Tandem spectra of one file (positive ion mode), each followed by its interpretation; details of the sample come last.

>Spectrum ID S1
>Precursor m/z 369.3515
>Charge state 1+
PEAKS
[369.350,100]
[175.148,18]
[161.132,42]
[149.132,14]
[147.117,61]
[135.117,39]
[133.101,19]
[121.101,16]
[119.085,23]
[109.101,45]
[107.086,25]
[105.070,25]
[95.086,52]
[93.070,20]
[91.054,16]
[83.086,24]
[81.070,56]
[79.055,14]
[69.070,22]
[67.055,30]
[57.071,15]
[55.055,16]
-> The ion is C27H45+. Eluted at 2.2 min.
Fragment ions: 55.055 = C4H7+ | 57.071 = C4H9+ | 67.055 = C5H7+ | 69.070 = C5H9+ | 79.055 = C6H7+ | 81.070 = C6H9+ | 83.086 = C6H11+ | 91.054 = C7H7+ | 93.070 = C7H9+ | 95.086 = C7H11+ | 105.070 = C8H9+ | 107.086 = C8H11+ | 109.101 = C8H13+ | 119.085 = C9H11+ | 121.101 = C9H13+ | 133.101 = C10H13+ | 135.117 = C10H15+ | 147.117 = C11H15+ | 149.132 = C11H17+ | 161.132 = C12H17+ | 175.148 = C13H19+ | 369.350 = precursor

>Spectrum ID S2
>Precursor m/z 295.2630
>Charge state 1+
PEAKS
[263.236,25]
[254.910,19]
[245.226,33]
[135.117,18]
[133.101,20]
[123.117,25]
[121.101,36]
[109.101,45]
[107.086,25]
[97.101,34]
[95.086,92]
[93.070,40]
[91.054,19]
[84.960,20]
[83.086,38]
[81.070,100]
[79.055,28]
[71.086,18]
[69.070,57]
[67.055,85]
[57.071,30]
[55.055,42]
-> The ion is C19H35O2+. Likely class: Fatty Acyls. Eluted at 2.3 min.
Fragment ions: 55.055 = C4H7+ | 57.071 = C4H9+ | 67.055 = C5H7+ | 69.070 = C5H9+ | 71.086 = C5H11+ | 79.055 = C6H7+ | 81.070 = C6H9+ | 83.086 = C6H11+ | 91.054 = C7H7+ | 93.070 = C7H9+ | 95.086 = C7H11+ | 97.101 = C7H13+ | 107.086 = C8H11+ | 109.101 = C8H13+ | 121.101 = C9H13+ | 123.117 = C9H15+ | 133.101 = C10H13+ | 135.117 = C10H15+ | 245.226 = C18H29+ (loss of CH6O2)

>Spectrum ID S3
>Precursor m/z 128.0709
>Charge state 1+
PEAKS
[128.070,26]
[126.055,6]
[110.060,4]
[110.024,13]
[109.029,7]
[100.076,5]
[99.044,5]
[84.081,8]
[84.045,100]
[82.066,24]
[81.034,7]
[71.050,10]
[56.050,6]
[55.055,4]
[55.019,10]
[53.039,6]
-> The ion is C6H10NO2+. Eluted at 2.3 min.
Fragment ions: 53.039 = C4H5+ (loss of C2H5NO2) | 55.019 = C3H3O+ (loss of C3H7NO) | 55.055 = C4H7+ (loss of C2H3NO2) | 56.050 = C3H6N+ (loss of C3H4O2) | 71.050 = C4H7O+ (loss of C2H3NO) | 81.034 = C5H5O+ (loss of CH5NO) | 82.066 = C5H8N+ (loss of CH2O2) | 84.045 = C4H6NO+ (loss of C2H4O) | 84.081 = C5H10N+ (loss of CO2) | 99.044 = C5H7O2+ (loss of CH3N) | 100.076 = C5H10NO+ (loss of CO) | 110.060 = C6H8NO+ (loss of H2O) | 128.070 = precursor

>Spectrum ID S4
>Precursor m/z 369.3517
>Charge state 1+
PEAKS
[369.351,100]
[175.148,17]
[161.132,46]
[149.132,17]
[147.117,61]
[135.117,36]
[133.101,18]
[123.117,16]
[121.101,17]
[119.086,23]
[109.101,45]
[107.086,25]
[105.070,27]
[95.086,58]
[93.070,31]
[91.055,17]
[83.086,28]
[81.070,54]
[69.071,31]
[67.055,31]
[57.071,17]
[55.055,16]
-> The ion is C27H45+. Eluted at 2.4 min.
Fragment ions: 55.055 = C4H7+ | 57.071 = C4H9+ | 67.055 = C5H7+ | 69.071 = C5H9+ | 81.070 = C6H9+ | 83.086 = C6H11+ | 91.055 = C7H7+ | 93.070 = C7H9+ | 95.086 = C7H11+ | 105.070 = C8H9+ | 107.086 = C8H11+ | 109.101 = C8H13+ | 119.086 = C9H11+ | 121.101 = C9H13+ | 123.117 = C9H15+ | 133.101 = C10H13+ | 135.117 = C10H15+ | 147.117 = C11H15+ | 149.132 = C11H17+ | 161.132 = C12H17+ | 175.148 = C13H19+ | 369.351 = precursor

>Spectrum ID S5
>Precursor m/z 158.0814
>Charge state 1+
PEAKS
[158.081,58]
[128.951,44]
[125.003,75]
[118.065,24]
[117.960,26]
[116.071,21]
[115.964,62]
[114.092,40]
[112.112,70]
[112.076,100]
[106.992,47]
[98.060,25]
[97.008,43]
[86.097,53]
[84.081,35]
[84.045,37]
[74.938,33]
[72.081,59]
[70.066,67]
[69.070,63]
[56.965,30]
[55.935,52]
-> The ion is C7H12NO3+. Eluted at 2.4 min.
Fragment ions: 69.070 = C5H9+ (loss of C2H3NO3) | 70.066 = C4H8N+ (loss of C3H4O3) | 72.081 = C4H10N+ (loss of C3H2O3) | 84.045 = C4H6NO+ (loss of C3H6O2) | 84.081 = C5H10N+ (loss of C2H2O3) | 86.097 = C5H12N+ (loss of C2O3) | 98.060 = C5H8NO+ (loss of C2H4O2) | 112.076 = C6H10NO+ (loss of CH2O2) | 114.092 = C6H12NO+ (loss of CO2) | 116.071 = C5H10NO2+ (loss of C2H2O) | 158.081 = precursor

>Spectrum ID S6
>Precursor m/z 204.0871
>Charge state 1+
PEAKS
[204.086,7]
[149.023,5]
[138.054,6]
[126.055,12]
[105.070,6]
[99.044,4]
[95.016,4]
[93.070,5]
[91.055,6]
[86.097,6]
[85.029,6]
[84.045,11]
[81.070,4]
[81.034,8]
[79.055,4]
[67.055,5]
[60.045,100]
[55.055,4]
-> The ion is C8H14NO5+. Eluted at 2.4 min.
Structure candidates for C8H15NO6 [M+H-H2O]+, most likely first: N-Acetyl-glucopyranosylamine, CC(=O)NC1OC(CO)C(O)C(O)C1O (0.07) | N-acetylglucosamine, CC(=O)NC1C(O)OC(CO)C(O)C1O (0.03) | not listed (0.90)
Fragment ions: 55.055 = C4H7+ | 60.045 = C2H6NO+ | 67.055 = C5H7+ | 79.055 = C6H7+ | 81.034 = C5H5O+ | 81.070 = C6H9+ | 84.045 = C4H6NO+ | 85.029 = C4H5O2+ | 86.097 = C5H12N+ | 91.055 = C7H7+ | 93.070 = C7H9+ | 99.044 = C5H7O2+ | 126.055 = C6H8NO2+ (loss of C2H6O3) | 138.054 = C7H8NO2+ (loss of CH6O3) | 204.086 = precursor

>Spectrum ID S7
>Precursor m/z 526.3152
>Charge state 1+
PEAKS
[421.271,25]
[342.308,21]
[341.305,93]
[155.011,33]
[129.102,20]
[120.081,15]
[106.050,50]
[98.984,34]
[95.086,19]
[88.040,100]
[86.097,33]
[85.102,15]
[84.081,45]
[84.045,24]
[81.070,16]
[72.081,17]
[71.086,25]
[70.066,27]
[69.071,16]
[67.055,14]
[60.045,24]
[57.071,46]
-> [M+H]+ of LPS 18:0, C24H48NO9P. Eluted at 2.4 min.
Fragment ions: 57.071 = C4H9+ | 60.045 = C2H6NO+ | 67.055 = C5H7+ | 69.071 = C5H9+ | 70.066 = C4H8N+ | 71.086 = C5H11+ | 72.081 = C4H10N+ | 81.070 = C6H9+ | 84.045 = C4H6NO+ | 84.081 = C5H10N+ | 85.102 = C6H13+ | 86.097 = C5H12N+ | 88.040 = C3H6NO2+ | 95.086 = C7H11+ | 98.984 = H4O4P+ | 106.050 = C3H8NO3+ | 120.081 = C8H10N+ | 155.011 = C3H8O5P+ | 341.305 = C21H41O3+ | 421.271 = C21H42O6P+

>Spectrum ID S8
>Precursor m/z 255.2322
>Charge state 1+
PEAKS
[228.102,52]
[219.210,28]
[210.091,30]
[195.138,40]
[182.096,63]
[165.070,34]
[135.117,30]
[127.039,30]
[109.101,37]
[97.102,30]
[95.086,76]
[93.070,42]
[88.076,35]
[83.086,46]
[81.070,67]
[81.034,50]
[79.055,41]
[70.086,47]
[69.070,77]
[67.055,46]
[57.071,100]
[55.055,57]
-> The ion is C16H31O2+. Eluted at 2.5 min.
Fragment ions: 55.055 = C4H7+ | 57.071 = C4H9+ | 67.055 = C5H7+ | 69.070 = C5H9+ | 79.055 = C6H7+ | 81.034 = C5H5O+ | 81.070 = C6H9+ | 83.086 = C6H11+ | 93.070 = C7H9+ | 95.086 = C7H11+ | 97.102 = C7H13+ | 109.101 = C8H13+ | 135.117 = C10H15+

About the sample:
MS platform: Q Exactive Plus
This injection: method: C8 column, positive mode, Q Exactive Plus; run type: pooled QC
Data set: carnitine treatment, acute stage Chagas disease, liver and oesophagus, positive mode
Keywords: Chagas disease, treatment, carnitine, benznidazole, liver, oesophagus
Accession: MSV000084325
